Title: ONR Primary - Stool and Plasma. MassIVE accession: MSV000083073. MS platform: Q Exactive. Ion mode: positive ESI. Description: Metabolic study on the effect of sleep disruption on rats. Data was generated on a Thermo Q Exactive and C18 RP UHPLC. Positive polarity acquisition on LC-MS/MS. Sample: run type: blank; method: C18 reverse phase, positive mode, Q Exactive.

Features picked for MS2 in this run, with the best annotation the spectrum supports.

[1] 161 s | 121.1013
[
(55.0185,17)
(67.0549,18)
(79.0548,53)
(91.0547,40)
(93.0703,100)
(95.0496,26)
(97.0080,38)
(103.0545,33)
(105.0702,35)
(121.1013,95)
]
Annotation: The ion is C9H13+.

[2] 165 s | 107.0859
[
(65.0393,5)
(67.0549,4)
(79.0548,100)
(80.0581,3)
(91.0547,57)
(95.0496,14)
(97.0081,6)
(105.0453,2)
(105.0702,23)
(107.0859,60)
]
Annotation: The ion is C8H11+.
Ranked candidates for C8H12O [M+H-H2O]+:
2,5-dimethylcyclohexa-2,4-dien-1-ol, CC1=CC=C(C)C(O)C1: 0.07
1,5-dimethylcyclohexa-2,4-dien-1-ol, CC1=CC=CC(C)(O)C1: 0.06
1,4-dimethylcyclohexa-2,4-dien-1-ol, CC1=CCC(C)(O)C=C1: 0.05
not listed: 0.82

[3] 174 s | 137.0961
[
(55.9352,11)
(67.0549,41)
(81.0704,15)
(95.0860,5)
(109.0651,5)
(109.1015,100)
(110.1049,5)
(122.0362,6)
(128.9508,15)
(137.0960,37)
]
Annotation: The ion is C9H13O+.

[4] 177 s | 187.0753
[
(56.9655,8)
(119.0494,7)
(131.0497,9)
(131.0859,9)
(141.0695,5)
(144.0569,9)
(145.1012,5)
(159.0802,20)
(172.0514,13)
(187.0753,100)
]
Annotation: Likely formula C12H10O2 ([M+H]+, ion C12H11O2+).
Ranked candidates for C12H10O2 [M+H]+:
Chimaphilin, CC1=CC(=O)c2ccc(C)cc2C1=O: 0.22
not listed: 0.78

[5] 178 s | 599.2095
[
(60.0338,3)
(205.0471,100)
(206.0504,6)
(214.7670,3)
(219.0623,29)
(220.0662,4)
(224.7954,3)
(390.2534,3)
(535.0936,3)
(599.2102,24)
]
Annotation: Likely formula C29H36O12 ([M+Na]+, ion C29H36NaO12+).

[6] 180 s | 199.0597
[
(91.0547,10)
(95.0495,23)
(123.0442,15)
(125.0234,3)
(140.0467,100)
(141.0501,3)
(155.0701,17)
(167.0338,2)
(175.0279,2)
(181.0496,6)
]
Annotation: C9H10O5, seen as [M+H]+. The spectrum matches Syringic acid, COc1cc(C(=O)O)cc(OC)c1O (MSI level 2). No standard was run, so an isomer is possible.

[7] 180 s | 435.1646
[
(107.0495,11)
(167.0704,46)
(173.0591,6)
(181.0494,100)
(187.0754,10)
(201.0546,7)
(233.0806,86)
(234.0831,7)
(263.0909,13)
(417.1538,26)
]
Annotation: Likely formula C22H26O9 ([M+H]+, ion C22H27O9+).
Ranked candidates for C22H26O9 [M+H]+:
Ciwujiatone, COc1cc(C(=O)C2COC(c3cc(OC)c(O)c(OC)c3)C2CO)cc(OC)c1O: 0.45
not listed: 0.55

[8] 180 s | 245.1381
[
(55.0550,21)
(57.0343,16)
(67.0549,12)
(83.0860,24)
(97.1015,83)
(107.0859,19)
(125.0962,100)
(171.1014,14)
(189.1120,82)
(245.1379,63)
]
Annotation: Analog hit: Diethyl 2-methyl-3-oxosuccinate | CCOC(=O)C(=O)C(C)C(=O)OCC | [M+H]+ | delta +42.0470 | +C3H6. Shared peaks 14, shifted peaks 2. Likely C12H20O5, observed as [M+H]+. The formula is firmer than the structure.

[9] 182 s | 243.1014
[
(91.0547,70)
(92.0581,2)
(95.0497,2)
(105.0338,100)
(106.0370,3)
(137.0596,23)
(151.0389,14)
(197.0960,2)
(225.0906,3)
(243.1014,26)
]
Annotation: The ion is C15H15O3+.

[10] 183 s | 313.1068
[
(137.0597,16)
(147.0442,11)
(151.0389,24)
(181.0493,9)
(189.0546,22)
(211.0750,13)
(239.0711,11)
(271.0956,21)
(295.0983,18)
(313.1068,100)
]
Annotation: The ion is C18H17O5+.

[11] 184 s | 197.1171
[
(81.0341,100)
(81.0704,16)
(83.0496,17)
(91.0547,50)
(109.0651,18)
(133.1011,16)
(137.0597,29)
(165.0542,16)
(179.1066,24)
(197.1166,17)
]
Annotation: Likely formula C11H16O3 ([M+H]+, ion C11H17O3+).
Ranked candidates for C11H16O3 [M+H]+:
7-(furan-2-yl)heptanoic acid, O=C(O)CCCCCCc1ccco1 (in silico): 0.15
not listed: 0.85

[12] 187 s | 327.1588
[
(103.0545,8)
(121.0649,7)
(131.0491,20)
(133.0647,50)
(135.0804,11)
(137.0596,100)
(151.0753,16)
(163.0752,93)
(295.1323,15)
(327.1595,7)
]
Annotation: The ion is C20H23O4+.
Ranked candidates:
Secoisolariciresinol, COc1cc(CC(CO)C(CO)Cc2ccc(O)c(OC)c2)ccc1O as [M+H-2H2O]+: 0.30
COc1ccc2c(c1)CC(C1COc3ccc(OC)cc3C1)CO2 as [M+H]+: 0.03
not listed: 0.67

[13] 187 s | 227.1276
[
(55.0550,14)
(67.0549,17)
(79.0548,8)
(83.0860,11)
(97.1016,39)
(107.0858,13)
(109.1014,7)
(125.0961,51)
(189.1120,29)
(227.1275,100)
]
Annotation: The ion is C12H19O4+.

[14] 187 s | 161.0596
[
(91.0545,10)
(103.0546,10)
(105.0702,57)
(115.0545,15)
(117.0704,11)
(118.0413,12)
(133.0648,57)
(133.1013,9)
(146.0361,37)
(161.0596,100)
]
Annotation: The ion is C10H9O2+. Likely class: Cinnamic acids and derivatives.

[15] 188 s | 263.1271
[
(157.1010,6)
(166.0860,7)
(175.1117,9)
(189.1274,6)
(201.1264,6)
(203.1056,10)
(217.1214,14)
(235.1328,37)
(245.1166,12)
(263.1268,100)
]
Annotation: Likely formula C15H18O4 ([M+H]+, ion C15H19O4+).
Ranked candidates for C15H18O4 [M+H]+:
CC1=C2CCC(C)C34OC(=O)CC3C4(C)C2OC1=O: 0.10
CC1=C2C(=O)CC(C)C3CCC(=O)C3(C)C2OC1=O: 0.03
not listed: 0.87

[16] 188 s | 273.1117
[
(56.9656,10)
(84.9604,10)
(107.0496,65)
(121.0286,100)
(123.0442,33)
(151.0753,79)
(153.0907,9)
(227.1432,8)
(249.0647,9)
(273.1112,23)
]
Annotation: Likely formula C16H16O4 ([M+H]+, ion C16H17O4+).

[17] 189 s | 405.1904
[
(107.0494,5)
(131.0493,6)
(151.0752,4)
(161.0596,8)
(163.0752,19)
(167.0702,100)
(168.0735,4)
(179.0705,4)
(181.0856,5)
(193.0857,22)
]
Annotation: The ion is C22H29O7+.

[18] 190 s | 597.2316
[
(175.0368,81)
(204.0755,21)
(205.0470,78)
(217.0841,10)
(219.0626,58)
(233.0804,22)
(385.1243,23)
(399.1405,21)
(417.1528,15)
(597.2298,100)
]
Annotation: Likely formula C30H38O11 ([M+Na]+, ion C30H38NaO11+). Likely class: Dibenzylbutane lignans.

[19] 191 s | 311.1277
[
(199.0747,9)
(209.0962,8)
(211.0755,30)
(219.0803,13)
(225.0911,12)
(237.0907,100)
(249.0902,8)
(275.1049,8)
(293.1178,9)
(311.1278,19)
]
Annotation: The ion is C19H19O4+.

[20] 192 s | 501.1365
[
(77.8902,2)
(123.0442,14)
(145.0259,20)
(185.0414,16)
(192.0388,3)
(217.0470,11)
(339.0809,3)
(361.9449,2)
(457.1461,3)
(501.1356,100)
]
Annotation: Likely formula C23H26O11 ([M+Na]+, ion C23H26NaO11+). Likely class: Organooxygen compounds.
Ranked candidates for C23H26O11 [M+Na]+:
COc1cc(C=CC(=O)OCc2ccc(OC3OC(CO)C(O)C(O)C3O)c(O)c2)ccc1O (in silico): 0.11
not listed: 0.89

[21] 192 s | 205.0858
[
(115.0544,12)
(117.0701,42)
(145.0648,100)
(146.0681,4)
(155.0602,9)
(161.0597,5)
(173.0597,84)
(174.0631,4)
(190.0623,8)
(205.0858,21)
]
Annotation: The ion is C12H13O3+.

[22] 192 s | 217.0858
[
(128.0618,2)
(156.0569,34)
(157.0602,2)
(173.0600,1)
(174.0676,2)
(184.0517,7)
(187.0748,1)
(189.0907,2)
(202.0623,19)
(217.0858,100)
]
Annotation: The ion is C13H13O3+.

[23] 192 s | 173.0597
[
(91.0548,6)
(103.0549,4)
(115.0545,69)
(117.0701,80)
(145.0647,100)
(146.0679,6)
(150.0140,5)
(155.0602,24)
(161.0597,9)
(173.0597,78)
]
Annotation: The ion is C11H9O2+. Co-elutes with 21, which gives this ion as a fragment: possibly formed in the source.

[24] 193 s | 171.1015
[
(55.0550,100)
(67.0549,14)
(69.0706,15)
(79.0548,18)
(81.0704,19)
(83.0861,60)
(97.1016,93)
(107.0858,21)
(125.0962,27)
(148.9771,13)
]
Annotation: The ion is C9H15O3+.

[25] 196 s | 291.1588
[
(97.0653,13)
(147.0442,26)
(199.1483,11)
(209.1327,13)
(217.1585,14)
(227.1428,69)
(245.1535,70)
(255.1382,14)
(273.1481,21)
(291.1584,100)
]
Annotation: Likely formula C17H22O4 ([M+H]+, ion C17H23O4+).

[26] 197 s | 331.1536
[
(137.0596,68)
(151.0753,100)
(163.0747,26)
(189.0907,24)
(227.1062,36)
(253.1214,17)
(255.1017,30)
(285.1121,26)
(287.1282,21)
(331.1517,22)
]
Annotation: Likely formula C19H22O5 ([M+H]+, ion C19H23O5+).

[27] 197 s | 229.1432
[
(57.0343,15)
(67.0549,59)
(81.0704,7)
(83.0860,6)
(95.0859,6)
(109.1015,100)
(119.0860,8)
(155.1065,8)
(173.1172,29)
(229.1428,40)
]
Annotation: Likely formula C12H20O4 ([M+H]+, ion C12H21O4+).

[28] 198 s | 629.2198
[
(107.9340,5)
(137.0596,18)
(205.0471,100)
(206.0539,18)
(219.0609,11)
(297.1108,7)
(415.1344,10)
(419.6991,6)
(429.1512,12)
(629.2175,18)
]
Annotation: Likely formula C30H38O13 ([M+Na]+, ion C30H38NaO13+).
Ranked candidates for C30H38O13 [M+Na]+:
COc1cc(C(O)C(CO)Oc2c(OC)cc(C(O)C(CO)Oc3c(OC)cc(CO)cc3OC)cc2OC)ccc1O (in silico): 0.19
not listed: 0.81

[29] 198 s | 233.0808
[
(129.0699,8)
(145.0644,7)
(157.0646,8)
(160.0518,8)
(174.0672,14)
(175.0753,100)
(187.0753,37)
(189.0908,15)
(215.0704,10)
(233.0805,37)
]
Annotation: Likely formula C13H12O4 ([M+H]+, ion C13H13O4+).

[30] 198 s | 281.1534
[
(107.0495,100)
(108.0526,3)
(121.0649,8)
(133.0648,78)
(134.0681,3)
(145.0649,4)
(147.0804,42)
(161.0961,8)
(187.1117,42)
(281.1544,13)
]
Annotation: The ion is C19H21O2+.
